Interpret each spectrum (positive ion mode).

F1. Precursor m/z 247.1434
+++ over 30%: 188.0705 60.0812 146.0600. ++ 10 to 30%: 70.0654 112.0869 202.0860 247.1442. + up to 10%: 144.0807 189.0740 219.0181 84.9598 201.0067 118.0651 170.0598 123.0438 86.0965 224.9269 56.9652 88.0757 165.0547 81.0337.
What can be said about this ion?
Formula C14H18N2O2, ion [M+H]+. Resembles Hypaphorine (C[N+](C)(C)C(Cc1c[nH]c2ccccc12)C(=O)[O-]) but not peak for peak; possibly an isomer. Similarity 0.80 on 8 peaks. Retention 1.1 min.
Annotated peaks: 247.1442 = C14H19N2O2+ (precursor); 188.0705 = C11H10NO2+ loss of C3H9N; 170.0598 = C11H8NO+ loss of C3H11NO; 146.0600 = C9H8NO+ loss of C5H11NO; 144.0807 = C10H10N+ loss of C4H9NO2; 118.0651 = C8H8N+ loss of C6H11NO2; 60.0812 = C3H10N+ loss of C11H9NO2

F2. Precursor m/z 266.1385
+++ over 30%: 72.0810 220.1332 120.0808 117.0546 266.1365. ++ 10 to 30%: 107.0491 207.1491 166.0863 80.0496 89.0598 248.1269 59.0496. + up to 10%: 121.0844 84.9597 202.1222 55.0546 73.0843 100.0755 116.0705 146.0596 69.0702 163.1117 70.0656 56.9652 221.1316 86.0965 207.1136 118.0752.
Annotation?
Composition C14H20NO4+; not identified further. Retention 2.0 min.
Annotated peaks: 266.1365 = C14H20NO4+ (precursor); 248.1269 = C14H18NO3+ loss of H2O; 220.1332 = C13H18NO2+ loss of CH2O2; 202.1222 = C13H16NO+ loss of CH2O2 + H2O; 166.0863 = C9H12NO2+ loss of C5H8O2; 163.1117 = C11H15O+ loss of C3H5NO3; 146.0596 = C9H8NO+ loss of C5H12O3; 120.0808 = C8H10N+ loss of C6H10O4; 117.0546 = C5H9O3+ loss of C9H11NO; 116.0705 = C5H10NO2+ loss of C9H10O2; 107.0491 = C7H7O+ loss of C7H13NO3; 100.0755 = C5H10NO+ loss of C9H10O3; 86.0965 = C5H12N+ loss of C9H8O4; 80.0496 = C5H6N+ loss of C9H14O4; 72.0810 = C4H10N+ loss of C10H10O4; 70.0656 = C4H8N+ loss of C10H12O4; 69.0702 = C5H9+ loss of C9H11NO4; 59.0496 = C3H7O+; 55.0546 = C4H7+

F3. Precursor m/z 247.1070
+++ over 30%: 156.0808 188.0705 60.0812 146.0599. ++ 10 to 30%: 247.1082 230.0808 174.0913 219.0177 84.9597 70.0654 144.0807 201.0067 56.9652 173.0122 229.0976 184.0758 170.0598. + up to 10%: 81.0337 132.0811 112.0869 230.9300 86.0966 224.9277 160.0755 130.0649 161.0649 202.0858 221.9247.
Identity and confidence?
Ion C13H15N2O3+, likely [M+H]+ of C13H14N2O3; structure open. Retention 1.4 min.
Annotated peaks: 247.1082 = C13H15N2O3+ (precursor); 230.0808 = C13H12NO3+ loss of NH3; 229.0976 = C13H13N2O2+ loss of H2O; 202.0858 = C12H12NO2+ loss of CH3NO; 188.0705 = C11H10NO2+ loss of C2H5NO; 184.0758 = C12H10NO+ loss of CH5NO2; 174.0913 = C11H12NO+ loss of C2H3NO2; 170.0598 = C11H8NO+ loss of C2H7NO2; 160.0755 = C10H10NO+ loss of C3H5NO2; 156.0808 = C11H10N+ loss of C2H5NO3; 146.0599 = C9H8NO+ loss of C4H7NO2; 144.0807 = C10H10N+ loss of C3H5NO3; 132.0811 = C9H10N+ loss of C4H5NO3; 130.0649 = C9H8N+ loss of C4H7NO3; 81.0337 = C5H5O+ loss of C8H10N2O2; 70.0654 = C4H8N+ loss of C9H7NO3; 60.0812 = C3H10N+ loss of C10H5NO3

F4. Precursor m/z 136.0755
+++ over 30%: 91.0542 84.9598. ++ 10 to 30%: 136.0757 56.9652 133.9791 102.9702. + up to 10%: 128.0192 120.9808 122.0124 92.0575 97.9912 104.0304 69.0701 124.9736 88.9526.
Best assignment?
Composition C8H10NO+; not identified further. Retention 1.4 min.
Annotated peaks: 136.0757 = C8H10NO+ (precursor); 91.0542 = C7H7+ loss of CH3NO

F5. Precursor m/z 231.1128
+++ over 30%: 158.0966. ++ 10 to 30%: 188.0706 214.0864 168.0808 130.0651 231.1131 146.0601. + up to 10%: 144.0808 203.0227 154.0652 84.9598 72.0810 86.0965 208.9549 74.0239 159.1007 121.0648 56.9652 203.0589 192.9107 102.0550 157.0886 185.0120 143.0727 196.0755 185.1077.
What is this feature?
Neutral formula C13H14N2O2 ([M+H]+); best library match Tetrahydroharman-3-carboxylic acid, SMILES CC1NC(C(=O)O)Cc2c1[nH]c1ccccc21. Regioisomers cannot be ruled out by MS2. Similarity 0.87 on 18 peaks. Retention 1.7 min.
Annotated peaks: 231.1131 = C13H15N2O2+ (precursor); 214.0864 = C13H12NO2+ loss of NH3; 196.0755 = C13H10NO+ loss of H2O + NH3; 188.0706 = C11H10NO2+ loss of C2H5N; 185.1077 = C12H13N2+ loss of CH2O2; 168.0808 = C12H10N+ loss of CH5NO2; 158.0966 = C11H12N+ loss of C2H3NO2; 154.0652 = C11H8N+ loss of C2H7NO2; 146.0601 = C9H8NO+ loss of C4H7NO; 144.0808 = C10H10N+ loss of C3H5NO2; 130.0651 = C9H8N+ indolylmethyl (quinolinium); 102.0550 = C4H8NO2+ loss of C9H7N; 74.0239 = C2H4NO2+ loss of C11H11N

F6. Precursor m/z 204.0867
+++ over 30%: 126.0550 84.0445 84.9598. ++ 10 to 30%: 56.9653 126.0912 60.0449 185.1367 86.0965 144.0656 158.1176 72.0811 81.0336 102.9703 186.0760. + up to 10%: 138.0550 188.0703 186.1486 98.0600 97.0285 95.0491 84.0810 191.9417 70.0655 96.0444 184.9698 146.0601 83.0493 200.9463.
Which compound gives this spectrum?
Composition C8H14NO5+; not identified further. Retention 1.6 min.
Annotated peaks: 186.0760 = C8H12NO4+ loss of H2O; 144.0656 = C6H10NO3+ loss of C2H4O2; 138.0550 = C7H8NO2+ loss of CH6O3; 126.0912 = C7H12NO+ loss of CH2O4; 126.0550 = C6H8NO2+ loss of C2H6O3; 98.0600 = C5H8NO+ loss of C3H6O4; 97.0285 = C5H5O2+ loss of C3H9NO3; 96.0444 = C5H6NO+ loss of C3H8O4; 95.0491 = C6H7O+ loss of C2H7NO4; 86.0965 = C5H12N+ loss of C3H2O5; 84.0810 = C5H10N+ loss of C3H4O5; 84.0445 = C4H6NO+ loss of C4H8O4; 83.0493 = C5H7O+ loss of C3H7NO4; 81.0336 = C5H5O+ loss of C3H9NO4; 72.0811 = C4H10N+ loss of C4H4O5; 70.0655 = C4H8N+ loss of C4H6O5; 60.0449 = C2H6NO+ loss of C6H8O4

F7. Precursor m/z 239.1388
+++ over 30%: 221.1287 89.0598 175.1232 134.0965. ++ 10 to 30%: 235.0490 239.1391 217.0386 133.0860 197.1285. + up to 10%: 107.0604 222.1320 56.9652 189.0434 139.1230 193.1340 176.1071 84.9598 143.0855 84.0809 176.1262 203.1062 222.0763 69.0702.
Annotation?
Ion C12H19N2O3+, likely [M+H]+ of C12H18N2O3; structure open. Class: Carboxylic acids and derivatives. Retention 2.2 min.
Annotated peaks: 239.1391 = C12H19N2O3+ (precursor); 221.1287 = C12H17N2O2+ loss of H2O; 197.1285 = C10H17N2O2+ loss of C2H2O; 193.1340 = C11H17N2O+ loss of CH2O2; 175.1232 = C11H15N2+ loss of CH2O2 + H2O; 139.1230 = C8H15N2+ loss of C4H4O3; 134.0965 = C9H12N+ loss of C3H7NO3; 107.0604 = C6H7N2+ loss of C6H12O3

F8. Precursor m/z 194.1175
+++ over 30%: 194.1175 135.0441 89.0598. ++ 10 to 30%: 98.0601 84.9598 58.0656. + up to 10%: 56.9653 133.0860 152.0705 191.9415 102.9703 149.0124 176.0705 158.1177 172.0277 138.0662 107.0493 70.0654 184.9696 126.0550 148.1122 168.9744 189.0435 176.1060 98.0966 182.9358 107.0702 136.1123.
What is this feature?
Composition C11H16NO2+; not identified further. Retention 1.7 min.
Candidates for C11H16NO2 [M]+, with the chance of each: C[N+](C)(C)CC(=O)c1ccc(O)cc1 (in silico), p=6%; (4-carboxyphenyl)methyl-trimethylazanium, C[N+](C)(C)Cc1ccc(C(=O)O)cc1, p=4%; none of these, p=90%
Annotated peaks: 194.1175 = C11H16NO2+ (precursor); 176.1060 = C11H14NO+ loss of H2O; 152.0705 = C8H10NO2+ loss of C3H6; 148.1122 = C10H14N+ loss of CH2O2; 136.1123 = C9H14N+ loss of C2H2O2; 135.0441 = C8H7O2+ loss of C3H9N; 126.0550 = C6H8NO2+ loss of C5H8; 107.0493 = C7H7O+ loss of C4H9NO; 98.0966 = C6H12N+ loss of C5H4O2; 98.0601 = C5H8NO+ loss of C6H8O; 70.0654 = C4H8N+ loss of C7H8O2; 58.0656 = C3H8N+ loss of C8H8O2

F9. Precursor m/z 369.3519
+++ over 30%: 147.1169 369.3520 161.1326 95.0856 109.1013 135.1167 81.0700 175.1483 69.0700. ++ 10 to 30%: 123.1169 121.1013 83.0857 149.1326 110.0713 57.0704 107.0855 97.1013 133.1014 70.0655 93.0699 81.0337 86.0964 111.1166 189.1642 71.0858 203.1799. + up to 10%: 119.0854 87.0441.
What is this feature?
The ion is best explained as C27H45+. Retention 1.9 min.
Annotated peaks: 369.3520 = C27H45+ (precursor); 203.1799 = C15H23+ loss of C12H22; 189.1642 = C14H21+ loss of C13H24; 175.1483 = C13H19+ loss of C14H26; 161.1326 = C12H17+; 149.1326 = C11H17+; 147.1169 = C11H15+; 135.1167 = C10H15+; 123.1169 = C9H15+; 121.1013 = C9H13+; 119.0854 = C9H11+; 111.1166 = C8H15+; 109.1013 = C8H13+; 107.0855 = C8H11+; 97.1013 = C7H13+; 95.0856 = C7H11+; 93.0699 = C7H9+; 83.0857 = C6H11+; 81.0700 = C6H9+; 71.0858 = C5H11+; 69.0700 = C5H9+; 57.0704 = C4H9+

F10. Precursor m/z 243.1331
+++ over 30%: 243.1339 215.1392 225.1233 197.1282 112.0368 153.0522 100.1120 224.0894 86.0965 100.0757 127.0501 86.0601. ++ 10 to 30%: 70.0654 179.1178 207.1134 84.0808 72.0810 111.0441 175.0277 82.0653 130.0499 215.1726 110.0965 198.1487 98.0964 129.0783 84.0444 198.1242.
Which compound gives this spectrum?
Tentative composition C11H19N2O4+. Retention 0.5 min.
Annotated peaks: 243.1339 = C11H19N2O4+ (precursor); 225.1233 = C11H17N2O3+ loss of H2O; 215.1392 = C10H19N2O3+ loss of CO; 207.1134 = C11H15N2O2+ loss of 2 H2O; 197.1282 = C10H17N2O2+ loss of CH2O2; 179.1178 = C10H15N2O+ loss of CH2O2 + H2O; 130.0499 = C5H8NO3+ loss of C6H11NO; 127.0501 = C5H7N2O2+ loss of C6H12O2; 111.0441 = C6H7O2+ loss of C5H12N2O2; 110.0965 = C7H12N+ loss of C4H7NO4; 100.1120 = C6H14N+ loss of C5H5NO4; 100.0757 = C5H10NO+ loss of C6H9NO3; 98.0964 = C6H12N+ loss of C5H7NO4; 86.0965 = C5H12N+ loss of C6H7NO4; 86.0601 = C4H8NO+ loss of C7H11NO3; 84.0808 = C5H10N+ loss of C6H9NO4; 84.0444 = C4H6NO+ loss of C7H13NO3; 82.0653 = C5H8N+ loss of C6H11NO4; 72.0810 = C4H10N+ loss of C7H9NO4; 70.0654 = C4H8N+ loss of C7H11NO4

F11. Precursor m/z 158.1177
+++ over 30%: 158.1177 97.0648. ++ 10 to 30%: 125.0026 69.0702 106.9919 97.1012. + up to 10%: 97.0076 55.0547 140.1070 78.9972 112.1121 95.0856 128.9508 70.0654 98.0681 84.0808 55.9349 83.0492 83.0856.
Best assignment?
Composition C8H16NO2+; not identified further. Retention 1.7 min.
Annotated peaks: 158.1177 = C8H16NO2+ (precursor); 140.1070 = C8H14NO+ loss of H2O; 112.1121 = C7H14N+ loss of CH2O2; 97.1012 = C7H13+ loss of CH3NO2; 97.0648 = C6H9O+ loss of C2H7NO; 95.0856 = C7H11+ loss of CH5NO2; 69.0702 = C5H9+ loss of C3H7NO2; 55.0547 = C4H7+ loss of C4H9NO2

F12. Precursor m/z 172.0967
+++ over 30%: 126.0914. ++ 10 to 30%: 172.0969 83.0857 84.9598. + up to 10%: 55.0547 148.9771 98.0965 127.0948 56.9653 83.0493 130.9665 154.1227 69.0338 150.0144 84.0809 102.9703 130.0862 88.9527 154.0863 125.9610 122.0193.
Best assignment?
Ion C8H14NO3+, likely [M+H]+ of C8H13NO3; structure open. Retention 1.5 min.
Annotated peaks: 172.0969 = C8H14NO3+ (precursor); 126.0914 = C7H12NO+ loss of CH2O2; 98.0965 = C6H12N+ loss of C2H2O3; 83.0857 = C6H11+ loss of C2H3NO3; 83.0493 = C5H7O+ loss of C3H7NO2; 55.0547 = C4H7+ loss of C4H7NO3

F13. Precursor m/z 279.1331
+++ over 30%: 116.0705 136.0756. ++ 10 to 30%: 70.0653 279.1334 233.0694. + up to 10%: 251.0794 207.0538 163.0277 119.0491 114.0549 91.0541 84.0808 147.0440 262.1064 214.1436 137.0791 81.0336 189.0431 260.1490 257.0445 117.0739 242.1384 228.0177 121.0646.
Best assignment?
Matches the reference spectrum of tyrosyl-proline. Formula C14H18N2O4, ion [M+H]+, structure NC(Cc1ccc(O)cc1)C(=O)N1CCCC1C(=O)O. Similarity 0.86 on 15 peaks. Retention 0.6 min.
Annotated peaks: 279.1334 = C14H19N2O4+ (precursor); 262.1064 = C14H16NO4+ loss of NH3; 147.0440 = C9H7O2+ loss of C5H12N2O2; 136.0756 = C8H10NO+ tyrosine immonium; 121.0646 = C8H9O+ loss of C6H10N2O3; 119.0491 = C8H7O+ loss of C6H12N2O3; 116.0705 = C5H10NO2+ loss of C9H9NO2; 114.0549 = C5H8NO2+ loss of C9H11NO2; 91.0541 = C7H7+ benzyl/tropylium; 84.0808 = C5H10N+ loss of C9H9NO4; 70.0653 = C4H8N+ pyrrolinium (proline/pyrrolidine immonium)

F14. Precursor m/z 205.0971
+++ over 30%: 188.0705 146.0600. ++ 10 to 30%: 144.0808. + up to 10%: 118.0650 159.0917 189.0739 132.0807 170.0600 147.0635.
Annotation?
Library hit: Tryptophan; C11H12N2O2; [M+H]+; c1ccc2[nH]cc(CC(N)C(=O)O)c2c1. The spectrum does not separate it from O=C(O)CNCc1c[nH]c2ccccc12. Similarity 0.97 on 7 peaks. Retention 0.8 min.
Annotated peaks: 188.0705 = C11H10NO2+ loss of NH3; 170.0600 = C11H8NO+ loss of H2O + NH3; 159.0917 = C10H11N2+ loss of CH2O2; 146.0600 = C9H8NO+ loss of C2H5NO; 144.0808 = C10H10N+ loss of CH3NO2; 132.0807 = C9H10N+ loss of C2H3NO2; 118.0650 = C8H8N+ loss of C3H5NO2

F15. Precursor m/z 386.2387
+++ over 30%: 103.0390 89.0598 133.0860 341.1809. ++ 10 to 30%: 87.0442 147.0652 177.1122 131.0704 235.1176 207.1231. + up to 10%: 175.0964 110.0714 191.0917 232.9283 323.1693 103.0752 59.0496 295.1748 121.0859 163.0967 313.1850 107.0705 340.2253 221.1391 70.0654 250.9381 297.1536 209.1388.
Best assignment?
Ion C16H36NO9+, likely [M+NH4]+ of C16H32O9; structure open. Retention 2.0 min.
Candidates for C16H32O9 [M+NH4]+, with the chance of each: CCOC(=O)COCCOCCOCCOCCOCCOCCO, p=14%; none of these, p=86%
Annotated peaks: 341.1809 = C14H29O9+ loss of C2H7N; 323.1693 = C14H27O8+ loss of C2H9NO; 313.1850 = C13H29O8+ loss of C3H7NO; 295.1748 = C13H27O7+ loss of C3H9NO2; 207.1231 = C9H19O5+ loss of C7H17NO4; 191.0917 = C8H15O5+ loss of C8H21NO4; 177.1122 = C8H17O4+; 175.0964 = C8H15O4+; 163.0967 = C7H15O4+; 147.0652 = C6H11O4+; 131.0704 = C6H11O3+; 121.0859 = C5H13O3+; 107.0705 = C4H11O3+; 103.0752 = C5H11O2+; 103.0390 = C4H7O3+; 89.0598 = C4H9O2+; 87.0442 = C4H7O2+; 59.0496 = C3H7O+

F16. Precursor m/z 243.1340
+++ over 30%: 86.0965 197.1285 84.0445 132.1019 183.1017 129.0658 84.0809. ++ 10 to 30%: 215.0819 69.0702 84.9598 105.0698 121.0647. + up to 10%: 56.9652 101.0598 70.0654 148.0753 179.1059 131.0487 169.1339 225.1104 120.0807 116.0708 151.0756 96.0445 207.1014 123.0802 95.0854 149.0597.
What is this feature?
Composition C11H19N2O4+; not identified further. Retention 1.9 min.
Annotated peaks: 197.1285 = C10H17N2O2+ loss of CH2O2; 183.1017 = C10H15O3+ loss of CH4N2O; 169.1339 = C9H17N2O+ loss of C2H2O3; 151.0756 = C9H11O2+ loss of C2H8N2O2; 149.0597 = C9H9O2+ loss of C2H10N2O2; 148.0753 = C9H10NO+ loss of C2H9NO3; 132.1019 = C6H14NO2+ loss of C5H5NO2; 131.0487 = C9H7O+ loss of C2H12N2O3; 129.0658 = C5H9N2O2+ loss of C6H10O2; 123.0802 = C8H11O+ loss of C3H8N2O3; 121.0647 = C8H9O+ loss of C3H10N2O3; 120.0807 = C8H10N+ loss of C3H9NO4; 116.0708 = C5H10NO2+ loss of C6H9NO2; 105.0698 = C8H9+ loss of C3H10N2O4; 101.0598 = C5H9O2+ loss of C6H10N2O2; 96.0445 = C5H6NO+ loss of C6H13NO3; 95.0854 = C7H11+ loss of C4H8N2O4; 86.0965 = C5H12N+ loss of C6H7NO4; 84.0809 = C5H10N+ loss of C6H9NO4; 84.0445 = C4H6NO+ loss of C7H13NO3; 70.0654 = C4H8N+ loss of C7H11NO4; 69.0702 = C5H9+ loss of C6H10N2O4

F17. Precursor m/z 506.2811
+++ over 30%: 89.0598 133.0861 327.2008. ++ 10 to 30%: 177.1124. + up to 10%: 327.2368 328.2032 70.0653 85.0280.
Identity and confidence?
Ion C20H44NO13+, likely [M+NH4]+ of C20H40O13; structure open. Retention 2.0 min.
Candidates for C20H40O13 [M+NH4]+, with the chance of each: OCCOCCOCCOCCOCCOCCOCCOC1OC(CO)C(O)C(O)C1O (in silico), p=20%; none of these, p=80%
Annotated peaks: 327.2008 = C14H31O8+ loss of C6H13NO5; 177.1124 = C8H17O4+; 89.0598 = C4H9O2+

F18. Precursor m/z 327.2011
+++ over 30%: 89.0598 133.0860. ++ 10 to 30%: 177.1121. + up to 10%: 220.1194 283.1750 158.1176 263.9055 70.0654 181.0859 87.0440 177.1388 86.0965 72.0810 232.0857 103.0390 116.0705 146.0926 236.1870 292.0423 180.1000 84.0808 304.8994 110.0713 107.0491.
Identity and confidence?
C14H30O8, seen as [M+H]+; assigned to heptaethylene glycol, OCCOCCOCCOCCOCCOCCOCCO. Retention 1.8 min.
Candidates for C14H30O8 [M+H]+, with the chance of each: heptaethylene glycol, OCCOCCOCCOCCOCCOCCOCCO, p=94%; none of these, p=6%
Annotated peaks: 283.1750 = C12H27O7+ loss of C2H4O; 177.1121 = C8H17O4+ loss of C6H14O4; 89.0598 = C4H9O2+; 87.0440 = C4H7O2+

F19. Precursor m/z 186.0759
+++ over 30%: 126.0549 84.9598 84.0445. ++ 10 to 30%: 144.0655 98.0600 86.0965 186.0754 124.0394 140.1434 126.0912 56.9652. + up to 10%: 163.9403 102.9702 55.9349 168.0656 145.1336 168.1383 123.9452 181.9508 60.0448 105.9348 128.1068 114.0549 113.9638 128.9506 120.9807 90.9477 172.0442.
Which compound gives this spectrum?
Composition C8H12NO4+; not identified further. Retention 1.3 min.
Candidates for C8H13NO5 [M+H-H2O]+, with the chance of each: CC(=O)NC1C2OCC(O2)C(O)C1O, p=17%; none of these, p=83%
Annotated peaks: 186.0754 = C8H12NO4+ (precursor); 168.0656 = C8H10NO3+ loss of H2O; 144.0655 = C6H10NO3+ loss of C2H2O; 126.0549 = C6H8NO2+ loss of C2H4O2; 124.0394 = C6H6NO2+ loss of C2H6O2; 114.0549 = C5H8NO2+ loss of C3H4O2; 98.0600 = C5H8NO+ loss of C3H4O3; 86.0965 = C5H12N+ loss of C3O4; 84.0445 = C4H6NO+ loss of C4H6O3; 60.0448 = C2H6NO+ loss of C6H6O3

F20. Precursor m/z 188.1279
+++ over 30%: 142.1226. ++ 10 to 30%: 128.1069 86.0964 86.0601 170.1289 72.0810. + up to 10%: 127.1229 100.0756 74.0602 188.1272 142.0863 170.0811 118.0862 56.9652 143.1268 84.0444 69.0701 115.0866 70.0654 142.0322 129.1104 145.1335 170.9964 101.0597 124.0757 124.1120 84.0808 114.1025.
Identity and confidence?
Ion C9H18NO3+, likely [M+H]+ of C9H17NO3; structure open. Retention 0.4 min.
Candidates for C9H17NO3 [M+H]+, with the chance of each: 4-methyl-2-(propanoylamino)pentanoic acid, CCC(=O)NC(CC(C)C)C(=O)O, p=5%; 4-methyl-2-(2-oxopropylamino)pentanoic acid, CC(=O)CNC(CC(C)C)C(=O)O, p=5%; 3-methyl-2-(propanoylamino)pentanoic acid, CCC(=O)NC(C(=O)O)C(C)CC (in silico), p=4%; none of these, p=86%
Annotated peaks: 188.1272 = C9H18NO3+ (precursor); 142.1226 = C8H16NO+ loss of CH2O2; 142.0863 = C7H12NO2+ loss of C2H6O; 128.1069 = C7H14NO+ loss of C2H4O2; 118.0862 = C5H12NO2+ loss of C4H6O; 100.0756 = C5H10NO+ loss of C4H8O2; 86.0964 = C5H12N+ loss of C4H6O3; 86.0601 = C4H8NO+ loss of C5H10O2; 74.0602 = C3H8NO+ loss of C6H10O2; 72.0810 = C4H10N+ loss of C5H8O3

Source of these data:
Organism or sample type: Homo sapiens
Instrument: Q Exactive
Study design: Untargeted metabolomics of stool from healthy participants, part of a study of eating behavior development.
Sample metadata: extract: ethanol-water (9:1); material: stool; clinical group: healthy; method: C18 RP-UHPLC, Q Exactive, positive mode
Study: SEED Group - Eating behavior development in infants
